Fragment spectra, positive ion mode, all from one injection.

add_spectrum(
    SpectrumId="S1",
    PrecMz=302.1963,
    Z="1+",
    peaks=[(253.1436, 999, "C14H21O4+ (loss of CH7NO)"), (225.1486, 595, "C13H21O3+ (loss of C2H7NO2)"), (267.1591, 591, "C15H23O4+ (loss of H2O + NH3)"), (167.1068, 568, "C10H15O2+"), (211.1330, 486, "C12H19O3+ (loss of C3H9NO2)"), (169.0860, 404, "C9H13O3+"), (179.1431, 231, "C12H19O+"), (207.1381, 213, "C13H19O2+ (loss of C2H9NO3)"), (197.1536, 207, "C12H21O2+"), (226.2167, 179), (111.0805, 144, "C7H11O+"), (151.0754, 135, "C9H11O2+"), (141.0910, 134, "C8H13O2+"), (139.0754, 107, "C8H11O2+"), (285.1696, 104, "C15H25O5+ (loss of NH3)"), (165.1274, 73, "C11H17O+"), (109.0648, 60, "C7H9O+"), (97.0648, 55, "C6H9O+")]
)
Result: The ion is C15H28NO5+. Estimated probability 1.00. RT = 9.9 min

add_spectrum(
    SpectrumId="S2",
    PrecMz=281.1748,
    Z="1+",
    peaks=[(263.1640, 999, "C16H23O3+ (loss of H2O)"), (221.1535, 382, "C14H21O2+ (loss of C2H4O2)"), (281.1745, 263, "C16H25O4+ precursor"), (163.0388, 120), (95.0854, 57, "C7H11+"), (235.1690, 33), (207.1012, 14), (179.1066, 13), (97.0647, 11), (123.0802, 10)]
)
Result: Likely formula C16H24O4 ([M+H]+, ion C16H25O4+). Estimated probability 0.91. RT = 9.7 min

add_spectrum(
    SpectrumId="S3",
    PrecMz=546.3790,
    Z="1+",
    peaks=[(546.3796, 999, "C32H52NO6+ precursor"), (117.0547, 235, "C5H9O3+"), (236.1495, 133, "C10H22NO5+"), (104.1070, 85), (184.0734, 74), (143.1068, 73, "C8H15O2+"), (100.1121, 72, "C6H14N+"), (83.0857, 58, "C6H11+"), (144.1021, 53, "C7H14NO2+"), (162.1126, 33, "C7H16NO3+"), (147.0441, 31, "C9H7O2+"), (79.0545, 30, "C6H7+"), (231.1382, 29, "C15H19O2+"), (91.0543, 24, "C7H7+"), (93.0699, 24, "C7H9+"), (185.0771, 23), (105.0701, 23, "C8H9+"), (121.0649, 23, "C8H9O+")]
)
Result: Fragments are those of a lyso-DGTS or lyso-DGTA betaine lipid. Mass fits LDGTS 22:6, C32H51NO6, as [M+H]+. Double-bond position and branching are not determined. RT = 9.8 min

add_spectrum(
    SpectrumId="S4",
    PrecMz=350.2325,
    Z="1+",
    peaks=[(86.0965, 999, "C5H12N+"), (306.2429, 910, "C19H32NO2+ (loss of CO2)"), (112.0757, 138, "C6H10NO+"), (350.2350, 75, "C20H32NO4+ precursor"), (332.2224, 72, "C20H30NO3+ (loss of H2O)"), (221.1537, 54, "C14H21O2+"), (84.0809, 47, "C5H10N+"), (216.1831, 38), (95.0492, 35), (258.1936, 32), (95.0856, 28), (81.0701, 26), (240.1829, 25), (93.0699, 23), (121.1012, 22), (230.1985, 21), (109.1012, 20), (131.0856, 19)]
)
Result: The ion is C20H32NO4+. Estimated probability 1.00. RT = 9.6 min

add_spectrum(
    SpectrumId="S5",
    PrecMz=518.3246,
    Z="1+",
    peaks=[(184.0734, 999, "C5H15NO4P+"), (104.1070, 792, "C5H14NO+"), (86.0965, 183, "C5H12N+"), (518.3201, 159, "C26H49NO7P+ precursor"), (124.9999, 77, "C2H6O4P+"), (500.3109, 67), (324.3262, 29), (342.3372, 20), (81.0700, 15), (95.0856, 15), (93.0700, 11), (258.1102, 10)]
)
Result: lysophosphatidylcholine; LPC 18:3; C26H48NO7P; [M+H]+. RT = 9.6 min

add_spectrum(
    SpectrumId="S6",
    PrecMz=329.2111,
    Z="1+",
    peaks=[(329.2113, 999, "C21H29O3+ precursor"), (297.1844, 332, "C20H25O2+ (loss of CH4O)"), (95.0492, 271, "C6H7O+"), (241.1588, 268, "C17H21O+ (loss of C4H8O2)"), (311.1639, 255), (195.1168, 249, "C15H15+"), (183.1170, 247, "C14H15+"), (151.0754, 244, "C9H11O2+"), (241.1225, 239, "C16H17O2+ (loss of C5H12O)"), (109.0649, 225, "C7H9O+"), (143.0856, 225, "C11H11+"), (157.1012, 220, "C12H13+"), (181.1011, 217, "C14H13+"), (279.1740, 213, "C20H23O+ (loss of CH6O2)"), (149.0961, 213, "C10H13O+"), (131.0856, 212, "C10H11+"), (81.0701, 208, "C6H9+"), (169.1011, 204, "C13H13+")]
)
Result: The ion is C21H29O3+. Estimated probability 1.00. RT = 9.8 min

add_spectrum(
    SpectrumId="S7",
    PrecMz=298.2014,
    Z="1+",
    peaks=[(137.0962, 999, "C9H13O+"), (179.1067, 255, "C11H15O2+"), (163.0390, 195, "C9H7O3+"), (197.1172, 75, "C11H17O3+"), (141.0546, 62, "C7H9O3+"), (263.1642, 27), (281.1747, 25), (102.0914, 17), (81.0337, 15), (298.2034, 15, "C16H28NO4+ precursor"), (221.1535, 13), (207.1017, 12)]
)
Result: The ion is C16H28NO4+. Estimated probability 1.00. RT = 9.7 min

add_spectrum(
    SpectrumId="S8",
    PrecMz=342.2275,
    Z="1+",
    peaks=[(279.1954, 999, "C17H27O3+ (loss of CH5NO2)"), (275.1641, 943, "C17H23O3+ (loss of CH9NO2)"), (293.1746, 641, "C17H25O4+ (loss of CH7NO)"), (229.1587, 549, "C16H21O+"), (325.2008, 430, "C18H29O5+ (loss of NH3)"), (149.0961, 389, "C10H13O+"), (247.1693, 366, "C16H23O2+ (loss of C2H9NO3)"), (257.1535, 287, "C17H21O2+ (loss of CH11NO3)"), (191.1066, 210), (201.1636, 193, "C15H21+"), (311.1852, 135, "C17H27O5+ (loss of CH5N)"), (219.1015, 107), (215.1430, 97, "C15H19O+"), (165.0909, 77, "C10H13O2+"), (233.1172, 76), (231.1743, 71, "C16H23O+"), (107.0854, 69, "C8H11+"), (199.1479, 62, "C15H19+")]
)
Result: Likely formula C18H28O5 ([M+NH4]+, ion C18H32NO5+). Estimated probability 0.99. RT = 9.9 min

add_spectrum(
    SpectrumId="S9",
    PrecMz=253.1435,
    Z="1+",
    peaks=[(179.1067, 999, "C11H15O2+ (loss of C3H6O2)"), (137.0597, 203, "C8H9O2+"), (253.1435, 111, "C14H21O4+ precursor"), (221.1173, 86, "C13H17O3+ (loss of CH4O)"), (95.0491, 51, "C6H7O+")]
)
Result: Likely formula C14H20O4 ([M+H]+, ion C14H21O4+). Estimated probability 0.90. RT = 9.5 min

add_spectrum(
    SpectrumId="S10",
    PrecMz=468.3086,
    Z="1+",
    peaks=[(184.0734, 999, "C5H15NO4P+"), (104.1070, 842, "C5H14NO+"), (468.3087, 210, "C22H47NO7P+ precursor"), (86.0966, 176, "C5H12N+"), (450.2981, 100, "C22H45NO6P+ (loss of H2O)"), (124.9999, 66, "C2H6O4P+"), (285.2425, 34), (258.1105, 11)]
)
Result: Fragments are those of a lysophosphatidylcholine. Mass fits LPC 14:0, C22H46NO7P, as [M+H]+. Branching and the place of the chain on the backbone are not determined. RT = 9.5 min

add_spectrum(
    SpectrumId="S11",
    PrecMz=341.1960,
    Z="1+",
    peaks=[(207.1014, 999, "C12H15O3+"), (235.0964, 408), (267.1225, 246, "C14H19O5+ (loss of C4H10O)"), (197.1535, 147, "C12H21O2+"), (113.0232, 90, "C5H5O3+"), (253.1069, 76, "C13H17O5+ (loss of C5H12O)"), (85.0284, 64, "C4H5O2+"), (145.0494, 58, "C6H9O4+"), (141.0909, 41, "C8H13O2+"), (179.1065, 31), (155.1430, 26), (127.0753, 26), (296.2945, 25), (115.0389, 23), (156.1464, 20), (127.0388, 15), (99.0440, 10)]
)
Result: Likely formula C18H28O6 ([M+H]+, ion C18H29O6+). Estimated probability 0.90. RT = 9.8 min

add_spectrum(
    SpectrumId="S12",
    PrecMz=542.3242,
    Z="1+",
    peaks=[(184.0734, 999, "C5H15NO4P+"), (104.1070, 792, "C5H14NO+"), (86.0966, 200, "C5H12N+"), (542.3246, 129, "C28H49NO7P+ precursor"), (124.9999, 90, "C2H6O4P+"), (524.3137, 59, "C28H47NO6P+ (loss of H2O)")]
)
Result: lysophosphatidylcholine; LPC 20:5; C28H48NO7P; [M+H]+. RT = 9.7 min

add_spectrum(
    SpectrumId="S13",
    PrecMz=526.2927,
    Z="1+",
    peaks=[(184.0735, 999, "C5H15NO4P+"), (385.2741, 820, "C25H37O3+"), (93.0700, 244, "C7H9+"), (81.0701, 197, "C6H9+"), (79.0545, 195, "C6H7+"), (91.0543, 180, "C7H7+"), (95.0856, 168, "C7H11+"), (105.0700, 128, "C8H9+"), (107.0856, 123, "C8H11+"), (119.0857, 118, "C9H11+"), (131.0856, 118, "C10H11+"), (133.1012, 102, "C10H13+"), (86.0965, 95, "C5H12N+"), (121.1013, 88, "C9H13+"), (104.1072, 82, "C5H14NO+"), (145.1014, 81, "C11H13+"), (109.1013, 71, "C8H13+"), (117.0700, 64, "C9H9+")]
)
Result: The ion is C27H45NO7P+. Class: Glycerophospholipids. Estimated probability 0.99. RT = 9.8 min

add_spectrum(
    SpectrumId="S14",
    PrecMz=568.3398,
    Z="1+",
    peaks=[(184.0734, 999, "C5H15NO4P+"), (104.1070, 703, "C5H14NO+"), (86.0966, 197, "C5H12N+"), (568.3403, 108, "C30H51NO7P+ precursor"), (124.9999, 78, "C2H6O4P+"), (550.3295, 58, "C30H49NO6P+ (loss of H2O)"), (81.0701, 11), (93.0699, 11)]
)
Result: lysophosphatidylcholine; LPC 22:6; C30H50NO7P; [M+H]+. RT = 9.9 min

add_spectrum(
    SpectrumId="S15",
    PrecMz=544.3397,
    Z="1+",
    peaks=[(184.0735, 999, "C5H15NO4P+"), (104.1070, 134, "C5H14NO+"), (86.0966, 114, "C5H12N+"), (124.9999, 50, "C2H6O4P+"), (123.1168, 43, "C9H15+"), (117.0548, 31), (141.1273, 21), (236.1496, 20), (81.0702, 19), (464.3385, 18), (95.0857, 17), (93.0700, 17), (91.0542, 17), (112.1121, 16), (105.0701, 16), (100.1122, 15), (161.0962, 15), (526.3284, 15)]
)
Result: lysophosphatidylcholine; LPC 20:4; C28H50NO7P; [M+H]+. Double-bond position and branching are not determined. RT = 9.8 min

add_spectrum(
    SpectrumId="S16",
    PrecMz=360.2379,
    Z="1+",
    peaks=[(279.1957, 999, "C17H27O3+ (loss of CH7NO3)"), (325.2014, 127, "C18H29O5+ (loss of H2O + NH3)"), (223.1330, 111), (265.1800, 47, "C16H25O3+ (loss of C2H9NO3)"), (191.1067, 42, "C12H15O2+"), (205.1588, 38), (293.1752, 37), (314.2480, 37), (209.1171, 32), (247.1693, 28), (167.0704, 22), (115.0390, 19), (163.1117, 17), (171.1168, 16), (155.0705, 14), (149.0962, 13), (173.0963, 12)]
)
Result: Likely formula C18H30O6 ([M+NH4]+, ion C18H34NO6+). Estimated probability 0.91. RT = 9.7 min

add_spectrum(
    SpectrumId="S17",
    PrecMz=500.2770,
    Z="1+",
    peaks=[(359.2585, 999, "C23H35O3+"), (91.0543, 277, "C7H7+"), (93.0700, 270, "C7H9+"), (79.0545, 229, "C6H7+"), (131.0856, 225, "C10H11+"), (81.0701, 221, "C6H9+"), (95.0856, 194, "C7H11+"), (119.0857, 185, "C9H11+"), (105.0700, 166, "C8H9+"), (117.0700, 158, "C9H9+"), (107.0856, 155, "C8H11+"), (145.1014, 134, "C11H13+"), (133.1012, 128, "C10H13+"), (129.0548, 122, "C6H9O3+"), (121.1012, 113, "C9H13+"), (159.1169, 101, "C12H15+"), (201.1637, 83, "C15H21+"), (147.1170, 77, "C11H15+")]
)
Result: LPE 20:5, C25H42NO7P, [M+H]+; lysophosphatidylethanolamine by its class-specific fragments. RT = 9.5 min

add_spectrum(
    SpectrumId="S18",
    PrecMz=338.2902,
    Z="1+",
    peaks=[(89.0598, 999), (321.2641, 481, "C17H37O5+ (loss of NH3)"), (195.1228, 462, "C8H19O5+"), (133.0860, 440), (250.1075, 212), (85.1013, 171, "C6H13+"), (282.1341, 110), (271.1691, 110), (177.1123, 98), (222.1128, 96), (264.1232, 87), (303.1962, 68), (233.0807, 66), (109.0650, 65, "C7H9O+"), (289.1803, 63), (171.1167, 63), (107.0702, 61, "C4H11O3+"), (151.0962, 60, "C6H15O4+")]
)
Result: Likely formula C17H36O5 ([M+NH4]+, ion C17H40NO5+). Estimated probability 0.94. RT = 9.9 min.
Structure candidates for C17H36O5 [M+NH4]+, most likely first: 2-[2-[2-(2-nonoxyethoxy)ethoxy]ethoxy]ethanol, CCCCCCCCCOCCOCCOCCOCCO 0.34; 2-[2-[2-[2-(7-methyloctoxy)ethoxy]ethoxy]ethoxy]ethanol, CC(C)CCCCCCOCCOCCOCCOCCO 0.06; something else 0.60

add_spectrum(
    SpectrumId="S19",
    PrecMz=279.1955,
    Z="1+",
    peaks=[(279.1954, 999, "C17H27O3+ precursor"), (109.1013, 982, "C8H13+"), (149.0234, 788), (223.0965, 597), (95.0856, 584, "C7H11+"), (247.1333, 522), (81.0701, 488, "C6H9+"), (219.1383, 450, "C14H19O2+ (loss of C3H8O)"), (191.1064, 445, "C12H15O2+ (loss of C5H12O)"), (149.0965, 445, "C10H13O+"), (205.1591, 437, "C14H21O+ (loss of C3H6O2)"), (121.1013, 427, "C9H13+"), (107.0856, 418, "C8H11+"), (145.1013, 411, "C11H13+"), (159.1169, 393, "C12H15+"), (223.1318, 393), (205.1223, 382, "C13H17O2+ (loss of C4H10O)"), (93.0700, 378, "C7H9+")]
)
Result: The ion is C17H27O3+. Estimated probability 1.00. RT = 9.7 min

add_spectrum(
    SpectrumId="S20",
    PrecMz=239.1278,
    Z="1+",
    peaks=[(221.1173, 999, "C13H17O3+ (loss of H2O)"), (193.1224, 931, "C12H17O2+ (loss of CH2O2)"), (137.0598, 202, "C8H9O2+"), (239.1274, 182, "C13H19O4+ precursor"), (165.0547, 150, "C9H9O3+ (loss of C4H10O)"), (83.0857, 44, "C6H11+"), (151.1118, 43, "C10H15O+ (loss of C3H4O3)"), (175.1119, 40, "C12H15O+ (loss of CH2O2 + H2O)"), (125.0597, 32), (133.1012, 32), (99.0441, 30), (165.1274, 30), (147.1170, 25), (95.0855, 17), (121.1012, 15), (95.0492, 14), (111.0441, 12), (137.0955, 11)]
)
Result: The ion is C13H19O4+. Estimated probability 1.00. RT = 9.8 min

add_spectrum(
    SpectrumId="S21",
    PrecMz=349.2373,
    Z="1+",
    peaks=[(215.1796, 999, "C16H23+"), (257.1901, 877, "C18H25O+ (loss of C3H8O3)"), (239.1796, 587, "C18H23+"), (229.1953, 511, "C17H25+"), (349.2372, 443, "C21H33O4+ precursor"), (173.1326, 418, "C13H17+"), (131.0856, 355, "C10H11+"), (145.1013, 341, "C11H13+"), (159.1170, 328, "C12H15+"), (119.0856, 320, "C9H11+"), (133.1013, 301, "C10H13+"), (91.0543, 270, "C7H7+"), (93.0699, 255, "C7H9+"), (213.1639, 252, "C16H21+"), (105.0699, 233, "C8H9+"), (95.0856, 229, "C7H11+"), (81.0701, 228, "C6H9+"), (161.1326, 225, "C12H17+")]
)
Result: The ion is C21H33O4+. Estimated probability 1.00. RT = 9.6 min

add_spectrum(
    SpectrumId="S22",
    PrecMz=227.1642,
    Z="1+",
    peaks=[(227.1643, 999, "C13H23O3+ precursor"), (195.1381, 250, "C12H19O2+ (loss of CH4O)"), (171.1017, 242, "C9H15O3+ (loss of C4H8)"), (109.1013, 238, "C8H13+"), (139.0754, 235, "C8H11O2+ (loss of C5H12O)"), (149.1326, 138, "C11H17+ (loss of C2H6O3)"), (111.0805, 121, "C7H11O+"), (95.0856, 115, "C7H11+"), (151.1482, 112, "C11H19+ (loss of C2H4O3)"), (167.1432, 108, "C11H19O+ (loss of C2H4O2)"), (169.1225, 86, "C10H17O2+ (loss of C3H6O)"), (125.0962, 79, "C8H13O+"), (123.1168, 52, "C9H15+"), (153.0911, 50, "C9H13O2+ (loss of C4H10O)"), (93.0700, 36, "C7H9+"), (107.0855, 29, "C8H11+"), (121.1012, 26, "C9H13+"), (135.1169, 26, "C10H15+ (loss of C3H8O3)")]
)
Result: The ion is C13H23O3+. Estimated probability 1.00. RT = 9.8 min

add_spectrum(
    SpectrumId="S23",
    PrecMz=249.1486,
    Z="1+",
    peaks=[(249.1487, 999, "C15H21O3+ precursor"), (85.0649, 731, "C5H9O+"), (231.1382, 674, "C15H19O2+ (loss of H2O)"), (189.1275, 248, "C13H17O+ (loss of C2H4O2)"), (135.0805, 231, "C9H11O+"), (179.0704, 213, "C10H11O3+ (loss of C5H10)"), (217.1226, 208, "C14H17O2+ (loss of CH4O)"), (175.1118, 206, "C12H15O+ (loss of C3H6O2)"), (149.0598, 175, "C9H9O2+"), (121.1013, 135, "C9H13+"), (171.1171, 85, "C13H15+ (loss of C2H6O3)"), (119.0856, 81, "C9H11+"), (203.1433, 80, "C14H19O+ (loss of CH2O2)"), (175.0754, 77, "C11H11O2+ (loss of C4H10O)"), (147.0804, 75, "C10H11O+"), (193.0859, 75, "C11H13O3+ (loss of C4H8)"), (81.0701, 71, "C6H9+"), (107.0855, 70, "C8H11+")]
)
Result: The ion is C15H21O3+. Estimated probability 1.00. RT = 9.7 min

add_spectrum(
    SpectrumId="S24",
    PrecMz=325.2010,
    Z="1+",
    peaks=[(275.1642, 999, "C17H23O3+ (loss of CH6O2)"), (293.1747, 286, "C17H25O4+ (loss of CH4O)"), (209.1172, 242, "C12H17O3+"), (237.1121, 202, "C13H17O4+ (loss of C5H12O)"), (247.1695, 185, "C16H23O2+ (loss of C2H6O3)"), (325.2015, 165, "C18H29O5+ precursor"), (201.0910, 160), (191.1067, 136, "C12H15O2+"), (219.1016, 127), (149.0961, 114, "C10H13O+"), (173.0961, 110, "C12H13O+"), (279.1956, 91, "C17H27O3+ (loss of CH2O2)"), (229.1589, 85, "C16H21O+ (loss of C2H8O4)"), (249.1850, 71, "C16H25O2+ (loss of C2H4O3)"), (233.1537, 67, "C15H21O2+ (loss of C3H8O3)"), (257.1537, 58, "C17H21O2+ (loss of CH8O3)"), (223.1324, 54, "C13H19O3+"), (145.1012, 49, "C11H13+")]
)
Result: The ion is C18H29O5+. Estimated probability 1.00. RT = 9.9 min

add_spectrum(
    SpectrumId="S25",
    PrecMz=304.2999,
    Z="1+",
    peaks=[(304.3009, 999, "C21H38N+ precursor"), (91.0543, 327, "C7H7+"), (241.1435, 222), (136.1122, 153, "C9H14N+"), (119.0856, 144, "C9H11+"), (212.2374, 129, "C14H30N+ (loss of C7H8)"), (286.3015, 107), (223.1329, 86), (255.1593, 78), (167.1431, 66), (111.0441, 39), (195.1380, 39), (205.1225, 37), (81.0701, 32, "C6H9+"), (84.0810, 32, "C5H10N+"), (95.0856, 27, "C7H11+"), (177.1273, 21), (123.1168, 20, "C9H15+")]
)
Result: The ion is C21H38N+. Estimated probability 0.99. RT = 9.6 min

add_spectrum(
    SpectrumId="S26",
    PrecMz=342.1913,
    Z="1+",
    peaks=[(286.1286, 999, "C13H20NO6+ (loss of C4H8)"), (251.0914, 907), (269.1020, 697, "C13H17O6+ (loss of C4H11N)"), (223.0966, 476, "C12H15O4+"), (167.0339, 384, "C8H7O4+"), (225.1122, 374, "C12H17O4+"), (149.0961, 210, "C10H13O+"), (155.0703, 202, "C8H11O3+"), (161.0961, 155, "C11H13O+"), (119.0856, 149, "C9H11+"), (207.1016, 144, "C12H15O3+"), (177.0910, 135, "C11H13O2+"), (179.1066, 104, "C11H15O2+"), (133.1012, 100, "C10H13+"), (186.2216, 92), (205.0858, 85), (181.0859, 84, "C10H13O3+"), (233.0809, 82)]
)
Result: The ion is C17H28NO6+. Estimated probability 0.97. RT = 9.6 min

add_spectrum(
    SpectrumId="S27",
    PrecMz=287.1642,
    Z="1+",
    peaks=[(287.1642, 999, "C18H23O3+ precursor"), (229.1225, 672, "C15H17O2+ (loss of C3H6O)"), (157.0498, 520), (227.1432, 342, "C16H19O+ (loss of C2H4O2)"), (213.1121, 303), (187.1119, 302, "C13H15O+"), (269.1537, 279, "C18H21O2+ (loss of H2O)"), (149.0961, 269, "C10H13O+"), (159.1172, 233, "C12H15+"), (81.0700, 220, "C6H9+"), (252.2040, 219), (121.1013, 194, "C9H13+"), (145.1015, 177, "C11H13+"), (139.0392, 177, "C7H7O3+"), (133.1013, 169, "C10H13+"), (115.0391, 166, "C5H7O3+"), (109.0649, 156, "C7H9O+"), (105.0699, 145, "C8H9+")]
)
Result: The ion is C18H23O3+. Estimated probability 1.00. RT = 9.4 min

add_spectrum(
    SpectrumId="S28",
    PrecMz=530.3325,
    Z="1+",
    peaks=[(259.2058, 999, "C18H27O+"), (241.1952, 990, "C18H25+"), (161.1326, 896, "C12H17+"), (175.1482, 654, "C13H19+"), (133.1012, 550, "C10H13+"), (147.1169, 530, "C11H15+"), (119.0856, 519, "C9H11+"), (105.0699, 510, "C8H9+"), (121.1012, 503, "C9H13+"), (171.1169, 468, "C13H15+"), (95.0856, 436, "C7H11+"), (135.1169, 432, "C10H15+"), (159.1169, 425, "C12H15+"), (81.0701, 411, "C6H9+"), (93.0700, 410, "C7H9+"), (149.1326, 346, "C11H17+"), (173.1325, 346, "C13H17+"), (91.0543, 333, "C7H7+")]
)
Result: Likely formula C27H44O9 ([M+NH4]+, ion C27H48NO9+). Estimated probability 0.97. RT = 9.7 min

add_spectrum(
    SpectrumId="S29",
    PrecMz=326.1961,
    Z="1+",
    peaks=[(165.0911, 999, "C10H13O2+"), (207.1016, 429, "C12H15O3+"), (179.1067, 264, "C11H15O2+"), (326.1964, 237, "C17H28NO5+ precursor"), (111.0804, 97, "C7H11O+"), (225.1122, 75, "C12H17O4+"), (177.0547, 71, "C10H9O3+"), (167.0339, 70, "C8H7O4+"), (119.0856, 69, "C9H11+"), (151.0390, 65, "C8H7O3+"), (137.0962, 44, "C9H13O+"), (153.0547, 43, "C8H9O3+"), (149.0598, 41, "C9H9O2+"), (127.0754, 39), (93.0700, 37), (153.0910, 36), (95.0855, 36), (125.0961, 32)]
)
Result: The ion is C17H28NO5+. Estimated probability 0.92. RT = 9.7 min

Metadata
Source given for the study: Ocean Environmental Samples
Instrument: Q Exactive
Method: Q Exactive LC-MS
Title: 220420 PlumesBlooms EnvMetabOrbi
MassIVE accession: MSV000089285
